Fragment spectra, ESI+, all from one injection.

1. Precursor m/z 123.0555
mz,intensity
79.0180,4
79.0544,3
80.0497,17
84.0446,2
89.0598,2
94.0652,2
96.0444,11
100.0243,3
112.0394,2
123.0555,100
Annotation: Likely formula C6H6N2O ([M+H]+, ion C6H7N2O+). Elutes at 0.7 min.
Possible structures for C6H6N2O [M+H]+ (probability): Nicotinamide, NC(=O)c1cccnc1: 0.43; Isonicotinamide, NC(=O)c1ccncc1: 0.11; 5H-imidazo[2,1-b][1,3]oxazine, C1=COc2nccn2C1: 0.05; not listed: 0.41
Annotated peaks: 79.0180 C5H3O+; 80.0497 C5H6N+; 84.0446 C4H6NO+; 96.0444 C5H6NO+; 123.0555 C6H7N2O+ (precursor)

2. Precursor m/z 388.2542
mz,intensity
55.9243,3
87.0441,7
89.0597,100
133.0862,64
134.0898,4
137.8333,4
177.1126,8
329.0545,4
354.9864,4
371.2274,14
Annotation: Best structure, with high confidence: Octaethylene glycol, OCCOCCOCCOCCOCCOCCOCCOCCO (C16H34O9, [M+NH4]+). Likely class: Organooxygen compounds. Elutes at 3.2 min.
Possible structures for C16H34O9 [M+NH4]+ (probability): Octaethylene glycol, OCCOCCOCCOCCOCCOCCOCCOCCO: 0.90; not listed: 0.10
Annotated peaks: 87.0441 C4H7O2+; 89.0597 C4H9O2+ from *CCOCCO; 133.0862 C6H13O3+ from *CCOCCOCCO; 177.1126 C8H17O4+ from *CCOCCOCCOCCO; 371.2274 C16H35O9+

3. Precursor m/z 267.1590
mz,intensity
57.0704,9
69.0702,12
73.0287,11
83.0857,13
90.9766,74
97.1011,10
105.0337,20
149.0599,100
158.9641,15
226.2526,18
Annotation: Likely formula C15H22O4 ([M+H]+, ion C15H23O4+). Likely class: Benzene and substituted derivatives. Elutes at 6.1 min.
Possible structures for C15H22O4 [M+H]+ (probability): 2-(2-butoxyethoxy)ethyl benzoate, CCCCOCCOCCOC(=O)c1ccccc1: 0.52; not listed: 0.48
Annotated peaks: 57.0704 C4H9+; 69.0702 C5H9+; 73.0287 C3H5O2+; 83.0857 C6H11+; 97.1011 C7H13+; 105.0337 C7H5O+; 149.0599 C9H9O2+

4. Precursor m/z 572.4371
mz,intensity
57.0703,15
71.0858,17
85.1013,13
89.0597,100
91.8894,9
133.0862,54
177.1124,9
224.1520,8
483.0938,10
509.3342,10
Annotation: Likely formula C28H58O10 ([M+NH4]+, ion C28H62NO10+). Likely class: Organooxygen compounds. Elutes at 6.3 min.
Possible structures for C28H58O10 [M+NH4]+ (probability): CCCCCCCCCCOCCOCCOCCOCCOCCOCCOCCOCCOCCO: 0.53; CC(C)CCCCCCCOCCOCCOCCOCCOCCOCCOCCOCCOCCO: 0.04; not listed: 0.43
Annotated peaks: 57.0703 C4H9+; 71.0858 C5H11+; 85.1013 C6H13+; 89.0597 C4H9O2+; 133.0862 C6H13O3+; 177.1124 C8H17O4+

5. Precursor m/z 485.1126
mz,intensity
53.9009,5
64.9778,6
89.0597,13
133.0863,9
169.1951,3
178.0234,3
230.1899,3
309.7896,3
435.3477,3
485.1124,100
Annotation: The ion is C23H21F3N2NaO3S+. This ion alone may not settle the call. Elutes at 7.3 min.

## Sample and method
Acquired on: Q Exactive
Study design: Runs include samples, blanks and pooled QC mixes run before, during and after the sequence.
Dataset: Laboratory UC Berkeley Metabolomics
